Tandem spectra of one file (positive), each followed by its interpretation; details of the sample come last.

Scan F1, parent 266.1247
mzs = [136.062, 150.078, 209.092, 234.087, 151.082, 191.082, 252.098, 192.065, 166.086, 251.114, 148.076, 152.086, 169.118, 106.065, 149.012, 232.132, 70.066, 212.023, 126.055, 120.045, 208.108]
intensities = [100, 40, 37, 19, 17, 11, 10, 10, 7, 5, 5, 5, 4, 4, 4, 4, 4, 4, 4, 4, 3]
ann = ["C5H6N5+ (loss of C6H10O3)", "C6H8N5+ (loss of C5H8O3)", "C10H13N2O3+ (loss of CH3N3)", "", "", "C10H11N2O2+ (loss of CH5N3O)", "", "", "C9H12NO2+ (loss of C2H4N4O)", "", "C9H10NO+ (loss of C2H6N4O2)", "", "", "C7H8N+ (loss of C4H8N4O3)", "", "", "", "", "", "", ""]
Annotation?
Tentative composition C11H16N5O3+. Confidence 0.51. tR 7.2 min.

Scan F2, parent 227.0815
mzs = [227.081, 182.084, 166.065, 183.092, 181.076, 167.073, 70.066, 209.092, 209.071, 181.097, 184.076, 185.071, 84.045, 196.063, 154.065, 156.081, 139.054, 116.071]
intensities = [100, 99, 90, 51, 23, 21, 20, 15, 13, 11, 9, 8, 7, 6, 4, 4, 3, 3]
ann = ["C13H11N2O2+ (precursor)", "C12H10N2+•", "C12H8N+ (loss of CH3NO2)", "C12H11N2+ (loss of CO2)", "C12H9N2+ (loss of CH2O2)", "C12H9N+•", "", "", "C13H9N2O+ (loss of H2O)", "", "C12H10NO+ (loss of HNCO)", "C11H9N2O+ (loss of C2H2O)", "C4H6NO+ (loss of C9H5NO)", "", "C11H8N+ (loss of C2H3NO2)", "C11H10N+ (loss of C2HNO2)", "", ""]
Which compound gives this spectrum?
Ion C13H11N2O2+, likely [M+H]+ of C13H10N2O2; structure open. Class: Indoles and derivatives. Confidence 0.99. tR 7.2 min.
Possible structures for C13H10N2O2 [M+H]+ (probability): 3,6-dihydroazepino[4,5-b]indole-9-carboxylic acid, O=C(O)c1ccc2[nH]c3c(c2c1)C=CNC=C3: 14%; Nc1ccc2[nH]c3ccc(C(=O)O)cc3c2c1 (in silico): 7%; 7-amino-9H-carbazole-2-carboxylic acid, Nc1ccc2c(c1)[nH]c1cc(C(=O)O)ccc12: 6%; 1-amino-9H-carbazole-3-carboxylic acid, Nc1cc(C(=O)O)cc2c1[nH]c1ccccc12: 5%; none of these: 68%

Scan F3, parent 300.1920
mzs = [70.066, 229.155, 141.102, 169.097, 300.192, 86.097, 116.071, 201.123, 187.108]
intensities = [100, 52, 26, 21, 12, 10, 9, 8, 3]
ann = ["C4H8N+", "C11H21N2O3+ (loss of C3H5NO)", "C7H13N2O+ (loss of C7H13NO3)", "C8H13N2O2+ (loss of C6H13NO2)", "C14H26N3O4+ (precursor)", "C5H12N+", "C5H10NO2+ (loss of C9H16N2O2)", "C9H17N2O3+ (loss of C5H9NO)", ""]
Which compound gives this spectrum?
Ion C14H26N3O4+, likely [M+H]+ of C14H25N3O4; structure open. Confidence 1.00. tR 7.3 min.
Possible structures for C14H25N3O4 [M+H]+ (probability): Ala-Pro-Ile, CCC(C)C(NC(=O)C1CCCN1C(=O)C(C)N)C(=O)O: 48%; Ala-Pro-Leu, CC(C)CC(NC(=O)C1CCCN1C(=O)C(C)N)C(=O)O: 12%; none of these: 40%

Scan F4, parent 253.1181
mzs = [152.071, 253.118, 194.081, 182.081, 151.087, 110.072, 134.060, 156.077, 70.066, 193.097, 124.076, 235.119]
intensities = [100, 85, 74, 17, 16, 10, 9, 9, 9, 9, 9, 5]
ann = ["C8H10NO2+ (loss of C4H7NO2)", "C12H17N2O4+ (precursor)", "C10H12NO3+ (loss of C2H5NO)", "C9H12NO3+ (loss of C3H5NO)", "C8H11N2O+ (loss of C4H6O3)", "", "C8H8NO+ (loss of C4H9NO3)", "", "C4H8N+ (loss of C8H9NO4)", "C10H13N2O2+ (loss of C2H4O2)", "C7H10NO+ (loss of C5H7NO3)", ""]
What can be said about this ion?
Ion C12H17N2O4+, likely [M+H]+ of C12H16N2O4; structure open. Class: Pyridines and derivatives. Confidence 0.96. tR 7.4 min.
Possible structures for C12H16N2O4 [M+H]+ (probability): CC(=O)NCc1c(COC(C)=O)cnc(C)c1O (in silico): 20%; CC(=O)NCc1c(CO)cnc(C)c1OC(C)=O: 3%; none of these: 77%

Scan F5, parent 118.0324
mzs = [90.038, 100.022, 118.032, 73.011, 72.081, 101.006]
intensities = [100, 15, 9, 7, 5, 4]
ann = ["C3H8NS+ (loss of CO)", "C4H6NS+ (loss of H2O)", "C4H8NOS+ (precursor)", "C3H5S+ (loss of CH3NO)", "", "C4H5OS+ (loss of NH3)"]
What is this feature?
Ion C4H8NOS+, likely [M+H]+ of C4H7NOS; structure open. Class: Carboxylic acids and derivatives. Confidence 1.00. tR 7.4 min.
Possible structures (probability): homocysteine thiolactone, NC1CCSC1=O as [M+H]+: 11%; Homocysteine, NC(CCS)C(=O)O as [M+H-H2O]+: 4%; none of these: 85%

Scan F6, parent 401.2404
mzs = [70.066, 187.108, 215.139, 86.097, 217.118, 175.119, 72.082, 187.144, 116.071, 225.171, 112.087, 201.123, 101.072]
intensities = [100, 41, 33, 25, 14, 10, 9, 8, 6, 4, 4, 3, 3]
ann = ["C4H8N+", "C8H15N2O3+", "C10H19N2O3+ (loss of C8H14N2O3)", "C5H12N+", "C9H17N2O4+ (loss of C9H16N2O2)", "C6H15N4O2+", "C4H10N+", "C9H19N2O2+", "C5H10NO2+", "C11H21N4O+ (loss of C7H12O5)", "", "", ""]
Which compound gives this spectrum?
Ion C18H33N4O6+, likely [M+H]+ of C18H32N4O6; structure open. Class: Polypeptides. Confidence 0.96. tR 7.5 min.
Possible structures for C18H32N4O6 [M+H]+ (probability): CC(C)CC(N)C(=O)NC(C(=O)N1CCCC1C(=O)NC(C)C(=O)O)C(C)O (in silico): 7%; CCC(C)C(N)C(=O)NC(C(=O)N1CCCC1C(=O)NC(C)C(=O)O)C(C)O (in silico): 3%; none of these: 90%

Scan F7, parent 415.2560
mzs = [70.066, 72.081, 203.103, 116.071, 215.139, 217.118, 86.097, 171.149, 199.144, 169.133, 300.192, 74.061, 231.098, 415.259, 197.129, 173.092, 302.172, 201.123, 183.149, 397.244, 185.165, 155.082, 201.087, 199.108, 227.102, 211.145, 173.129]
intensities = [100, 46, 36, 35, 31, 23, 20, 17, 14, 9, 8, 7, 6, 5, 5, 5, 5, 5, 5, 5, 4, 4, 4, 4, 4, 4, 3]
ann = ["C4H8N+", "C4H10N+", "C8H15N2O4+", "C5H10NO2+", "C10H19N2O3+", "C9H17N2O4+ (loss of C10H18N2O2)", "C5H12N+", "C9H19N2O+", "C10H19N2O2+", "C9H17N2O+", "C14H26N3O4+ (loss of C5H9NO2)", "C3H8NO+", "C9H15N2O5+ (loss of C10H20N2O)", "C19H35N4O6+ (precursor)", "C10H17N2O2+", "C7H13N2O3+", "C13H24N3O5+ (loss of C6H11NO)", "C9H17N2O3+", "C10H19N2O+", "C19H33N4O5+ (loss of H2O)", "C10H21N2O+", "C7H11N2O2+", "C8H13N2O4+", "C9H15N2O3+", "", "", ""]
Which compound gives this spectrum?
Ion C19H35N4O6+, likely [M+H]+ of C19H34N4O6; structure open. Confidence 0.94. tR 7.5 min.

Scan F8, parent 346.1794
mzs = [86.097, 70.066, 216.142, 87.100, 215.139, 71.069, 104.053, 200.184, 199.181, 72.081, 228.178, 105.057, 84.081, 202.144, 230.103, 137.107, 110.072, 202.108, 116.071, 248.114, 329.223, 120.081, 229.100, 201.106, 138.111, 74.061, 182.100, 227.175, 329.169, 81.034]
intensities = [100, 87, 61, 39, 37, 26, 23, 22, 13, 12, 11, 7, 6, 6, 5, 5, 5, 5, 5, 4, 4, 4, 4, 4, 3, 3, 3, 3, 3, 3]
ann = ["C5H12N+", "C4H8N+", "C11H22NOS+ (loss of C4H6N2O3)", "", "C10H19N2O3+ (loss of C5H9NOS)", "", "C4H10NS+", "", "C11H23N2O+ (loss of C4H5NO3S)", "C4H10N+", "C13H26NS+ (loss of C2H2N2O4)", "", "C5H10N+", "C10H20NO3+ (loss of C5H8N2OS)", "", "C8H13N2+", "C5H8N3+", "C9H16NO4+ (loss of C6H12N2S)", "C5H10NO2+", "", "", "C8H10N+", "", "", "", "", "", "", "", ""]
Identity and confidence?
Ion C15H28N3O4S+, likely [M+H]+ of C15H27N3O4S; structure open. Confidence 0.93. tR 7.6 min.

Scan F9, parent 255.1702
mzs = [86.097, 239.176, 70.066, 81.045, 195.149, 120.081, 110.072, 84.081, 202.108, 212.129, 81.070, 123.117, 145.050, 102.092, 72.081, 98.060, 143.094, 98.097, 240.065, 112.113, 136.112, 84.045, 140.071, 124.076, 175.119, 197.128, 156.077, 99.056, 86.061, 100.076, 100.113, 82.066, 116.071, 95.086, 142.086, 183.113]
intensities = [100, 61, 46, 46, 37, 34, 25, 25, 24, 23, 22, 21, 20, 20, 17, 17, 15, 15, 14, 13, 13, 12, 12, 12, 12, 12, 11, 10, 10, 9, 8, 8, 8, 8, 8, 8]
ann = ["C5H12N+ (loss of C8H11NO3)", "", "C4H8N+ (loss of C9H15NO3)", "C4H5N2+ (loss of C9H18O3)", "C11H19N2O+ (loss of C2H4O2)", "C8H10N+ (loss of C5H13NO3)", "", "C5H10N+ (loss of C8H13NO3)", "", "C11H18NO3+ (loss of C2H5N)", "C6H9+ (loss of C7H14N2O3)", "C9H15+ (loss of C4H8N2O3)", "", "C5H12NO+ (loss of C8H11NO2)", "C4H10N+ (loss of C9H13NO3)", "C5H8NO+ (loss of C8H15NO2)", "", "C6H12N+ (loss of C7H11NO3)", "", "C7H14N+ (loss of C6H9NO3)", "C9H14N+ (loss of C4H9NO3)", "C4H6NO+ (loss of C9H17NO2)", "C7H10NO2+ (loss of C6H13NO)", "C7H10NO+ (loss of C6H13NO2)", "", "C10H17N2O2+ (loss of C3H6O)", "", "C4H7N2O+ (loss of C9H16O2)", "C4H8NO+ (loss of C9H15NO2)", "C5H10NO+ (loss of C8H13NO2)", "C6H14N+ (loss of C7H9NO3)", "C5H8N+ (loss of C8H15NO3)", "C5H10NO2+ (loss of C8H13NO)", "C7H11+ (loss of C6H12N2O3)", "C7H12NO2+ (loss of C6H11NO)", "C9H15N2O2+ (loss of C4H8O)"]
Identity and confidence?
Ion formula C13H23N2O3+; adduct and structure open. Another ion of the same compound would help confirm this. Confidence 0.94. tR 7.7 min.

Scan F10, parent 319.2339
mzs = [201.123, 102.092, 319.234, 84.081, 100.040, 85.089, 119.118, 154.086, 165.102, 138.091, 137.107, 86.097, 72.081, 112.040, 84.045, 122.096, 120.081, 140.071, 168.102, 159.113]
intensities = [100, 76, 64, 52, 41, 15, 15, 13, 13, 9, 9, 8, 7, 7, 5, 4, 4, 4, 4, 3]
ann = ["C9H17N2O3+ (loss of C5H14N2O)", "C5H12NO+", "C14H31N4O4+ (precursor)", "C5H10N+", "C4H6NO2+", "", "C5H15N2O+", "C8H12NO2+ (loss of C6H19N3O2)", "C9H13N2O+ (loss of C5H18N2O3)", "C8H12NO+ (loss of C6H19N3O3)", "C8H13N2+ (loss of C6H18N2O4)", "C5H12N+", "C4H10N+", "C5H6NO2+", "C4H6NO+", "C8H12N+ (loss of C6H19N3O4)", "", "", "", ""]
What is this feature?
Ion C14H31N4O4+, likely [M+H]+ of C14H30N4O4; structure open. Confidence 0.92. tR 7.8 min.
Possible structures for C14H30N4O4 [M+H]+ (probability): NCCCCCN(O)C(=O)CCC(=O)NCCCCCNO (in silico): 17%; NCCCCCN(O)C(=O)CCC(=O)N(O)CCCCCN (in silico): 4%; none of these: 79%

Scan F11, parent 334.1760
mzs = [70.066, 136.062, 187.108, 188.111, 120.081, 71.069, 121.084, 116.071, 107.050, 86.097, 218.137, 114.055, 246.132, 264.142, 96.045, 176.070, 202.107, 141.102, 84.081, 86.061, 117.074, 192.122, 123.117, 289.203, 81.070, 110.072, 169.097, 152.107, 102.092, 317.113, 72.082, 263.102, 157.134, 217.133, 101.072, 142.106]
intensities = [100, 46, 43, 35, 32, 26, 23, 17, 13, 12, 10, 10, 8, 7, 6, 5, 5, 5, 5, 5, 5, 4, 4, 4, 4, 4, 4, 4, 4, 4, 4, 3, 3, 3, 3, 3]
ann = ["C4H8N+", "", "C8H15N2O3+ (loss of C9H9NO)", "", "C8H10N+", "", "", "C5H10NO2+", "C7H7O+", "C5H12N+", "", "C5H8NO2+", "", "", "C5H6NO+", "C10H10NO2+ (loss of C7H14N2O2)", "C9H16NO4+ (loss of C8H8N2)", "C7H13N2O+ (loss of C10H11NO3)", "C5H10N+", "C4H8NO+", "", "", "C9H15+", "", "", "", "", "", "", "", "", "", "", "", "", ""]
Best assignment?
Ion C17H24N3O4+, likely [M+H]+ of C17H23N3O4; structure open. Confidence 0.96. tR 7.8 min.

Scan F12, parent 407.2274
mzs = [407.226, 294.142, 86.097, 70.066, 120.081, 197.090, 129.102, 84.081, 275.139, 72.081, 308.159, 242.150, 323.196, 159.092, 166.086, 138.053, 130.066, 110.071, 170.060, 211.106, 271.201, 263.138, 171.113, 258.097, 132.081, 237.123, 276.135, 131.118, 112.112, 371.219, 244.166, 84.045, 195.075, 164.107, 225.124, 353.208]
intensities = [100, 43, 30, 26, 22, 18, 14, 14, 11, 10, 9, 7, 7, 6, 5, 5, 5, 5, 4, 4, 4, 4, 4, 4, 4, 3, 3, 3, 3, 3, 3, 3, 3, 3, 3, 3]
ann = ["C18H32N4NaO5+ (precursor)", "C12H21N3NaO4+ (loss of C6H11NO)", "C5H12N+", "C4H8N+", "C8H10N+", "C7H14N2NaO3+", "C6H13N2O+", "C5H10N+", "C15H19N2O3+ (loss of C3H13N2NaO2)", "C4H10N+", "C13H23N3NaO4+ (loss of C5H9NO)", "C11H20N3O3+ (loss of C7H12NNaO2)", "", "C10H11N2+", "C9H12NO2+", "C5H9NNaO2+", "C9H8N+", "C5H8N3+", "C11H8NO+", "C8H16N2NaO3+ (loss of C10H16N2O2)", "", "", "C8H15N2O2+", "", "C9H10N+", "C12H17N2O3+ (loss of C6H15N2NaO2)", "", "C6H15N2O+", "C7H14N+", "", "C11H22N3O3+ (loss of C7H10NNaO2)", "C4H6NO+", "C7H12N2NaO3+", "C10H14NO+", "C11H17N2O3+ (loss of C7H15N2NaO2)", "C18H29N2O5+ (loss of H3N2Na)"]
Best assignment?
Ion C18H32N4NaO5+, likely [M+Na]+ of C18H32N4O5; structure open. Confidence 0.93. tR 7.9 min.

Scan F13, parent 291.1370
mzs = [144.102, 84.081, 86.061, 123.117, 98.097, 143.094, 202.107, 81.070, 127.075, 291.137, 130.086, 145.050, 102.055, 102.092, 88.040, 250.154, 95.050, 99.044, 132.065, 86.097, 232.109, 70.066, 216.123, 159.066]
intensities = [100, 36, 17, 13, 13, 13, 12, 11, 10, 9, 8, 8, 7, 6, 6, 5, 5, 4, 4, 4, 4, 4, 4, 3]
ann = ["C7H14NO2+ (loss of C5H9NO2S)", "C5H10N+", "C4H8NO+", "C9H15+ (loss of C3H8N2O4S)", "C6H12N+ (loss of C6H11NO4S)", "", "C9H16NO4+ (loss of C3H7NS)", "C6H9+", "C7H11O2+ (loss of C5H12N2O2S)", "C12H23N2O4S+ (precursor)", "C6H12NO2+ (loss of C6H11NO2S)", "C6H9O4+ (loss of C6H14N2S)", "C4H8NO2+ (loss of C8H15NO2S)", "C5H12NO+ (loss of C7H11NO3S)", "C3H6NO2+", "", "C6H7O+ (loss of C6H16N2O3S)", "C5H7O2+ (loss of C7H16N2O2S)", "", "", "", "", "", ""]
Annotation?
Ion C12H23N2O4S+, likely [M+H]+ of C12H22N2O4S; structure open. Confidence 0.83. tR 7.9 min.

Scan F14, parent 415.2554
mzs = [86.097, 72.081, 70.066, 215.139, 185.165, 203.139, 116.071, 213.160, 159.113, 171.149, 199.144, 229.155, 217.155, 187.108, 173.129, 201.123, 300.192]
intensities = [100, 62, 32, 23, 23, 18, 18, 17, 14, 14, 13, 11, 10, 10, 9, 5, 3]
ann = ["C5H12N+", "C4H10N+", "C4H8N+", "C10H19N2O3+", "C10H21N2O+", "C9H19N2O3+", "C5H10NO2+", "C11H21N2O2+", "C7H15N2O2+", "C9H19N2O+", "C10H19N2O2+", "C11H21N2O3+ (loss of C8H14N2O3)", "C10H21N2O3+ (loss of C9H14N2O3)", "C8H15N2O3+", "C8H17N2O2+", "C9H17N2O3+", ""]
Best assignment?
Ion C19H35N4O6+, likely [M+H]+ of C19H34N4O6; structure open. Confidence 0.97. tR 7.9 min.

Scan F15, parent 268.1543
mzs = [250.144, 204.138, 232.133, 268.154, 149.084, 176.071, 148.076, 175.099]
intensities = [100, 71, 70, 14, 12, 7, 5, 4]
ann = ["C14H20NO3+ (loss of H2O)", "C13H18NO+ (loss of CH2O2 + H2O)", "C14H18NO2+ (loss of 2 H2O)", "C14H22NO4+ (precursor)", "C9H11NO+•", "", "C9H10NO+ (loss of C5H12O3)", ""]
Annotation?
Ion C14H22NO4+, likely [M+H]+ of C14H21NO4; structure open. Confidence 0.91. tR 8.0 min.

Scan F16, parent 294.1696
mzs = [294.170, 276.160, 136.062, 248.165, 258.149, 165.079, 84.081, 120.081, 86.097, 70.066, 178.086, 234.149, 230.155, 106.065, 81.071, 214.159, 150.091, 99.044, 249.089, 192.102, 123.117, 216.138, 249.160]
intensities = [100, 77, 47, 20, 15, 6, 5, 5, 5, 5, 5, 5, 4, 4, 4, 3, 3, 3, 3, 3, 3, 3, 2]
ann = ["C16H24NO4+ (precursor)", "C16H22NO3+ (loss of H2O)", "", "C15H22NO2+ (loss of CH2O2)", "C16H20NO2+ (loss of 2 H2O)", "", "C5H10N+", "C8H10N+ (loss of C8H14O4)", "C5H12N+", "C4H8N+", "C10H12NO2+ (loss of C6H12O2)", "C14H20NO2+ (loss of C2H4O2)", "C15H20NO+ (loss of CH2O2 + H2O)", "C7H8N+ (loss of C9H16O4)", "C6H9+", "C15H20N+ (loss of CH4O4)", "C9H12NO+ (loss of C7H12O3)", "C5H7O2+ (loss of C11H17NO2)", "", "", "", "", ""]
What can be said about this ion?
Ion formula C16H24NO4+; adduct and structure open. Confidence 0.99. tR 8.0 min.

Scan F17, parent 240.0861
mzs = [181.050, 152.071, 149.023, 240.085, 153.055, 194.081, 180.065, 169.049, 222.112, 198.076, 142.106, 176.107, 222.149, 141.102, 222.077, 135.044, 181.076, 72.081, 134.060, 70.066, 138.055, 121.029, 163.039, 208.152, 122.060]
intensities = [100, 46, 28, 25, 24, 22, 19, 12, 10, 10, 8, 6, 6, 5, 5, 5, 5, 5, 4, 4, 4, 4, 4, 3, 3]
ann = ["C9H9O4+ (loss of C2H5NO)", "C8H10NO2+ (loss of C3H4O3)", "C8H5O3+ (loss of C3H9NO2)", "C11H14NO5+ (precursor)", "C8H9O3+ (loss of C3H5NO2)", "C10H12NO3+ (loss of CH2O2)", "C9H10NO3+ (loss of C2H4O2)", "C8H9O4+ (loss of C3H5NO)", "", "C9H12NO4+ (loss of C2H2O)", "", "", "", "", "C11H12NO4+ (loss of H2O)", "C8H7O2+ (loss of C3H7NO3)", "", "C4H10N+ (loss of C7H4O5)", "C8H8NO+ (loss of C3H6O4)", "C4H8N+ (loss of C7H6O5)", "", "", "", "", ""]
What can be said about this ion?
Ion C11H14NO5+, likely [M+H]+ of C11H13NO5; structure open. Confidence 0.91. tR 8.2 min.

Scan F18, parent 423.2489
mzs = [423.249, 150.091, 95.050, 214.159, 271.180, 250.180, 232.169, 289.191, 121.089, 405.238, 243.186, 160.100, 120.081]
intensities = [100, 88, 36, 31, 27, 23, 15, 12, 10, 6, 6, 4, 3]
ann = ["C22H35N2O6+ (precursor)", "C9H12NO+", "C6H7O+", "C15H20N+", "C17H23N2O+ (loss of C5H12O5)", "C15H24NO2+ (loss of C7H11NO4)", "C15H22NO+ (loss of C7H13NO5)", "C17H25N2O2+ (loss of C5H10O4)", "C8H11N+•", "C22H33N2O5+ (loss of H2O)", "C16H23N2+ (loss of C6H12O6)", "", ""]
What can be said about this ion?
Tentative composition C22H35N2O6+. Confidence 0.83. tR 8.2 min.

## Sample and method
Sample origin: Streptomyces scabies
Instrument: Q Exactive
Extract: methanol
Genotype: knockout
Medium: OBA
Study: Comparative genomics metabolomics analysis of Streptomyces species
Keywords: Clavulanic acid, Streptomyces, Microbial metabolomics
Accession: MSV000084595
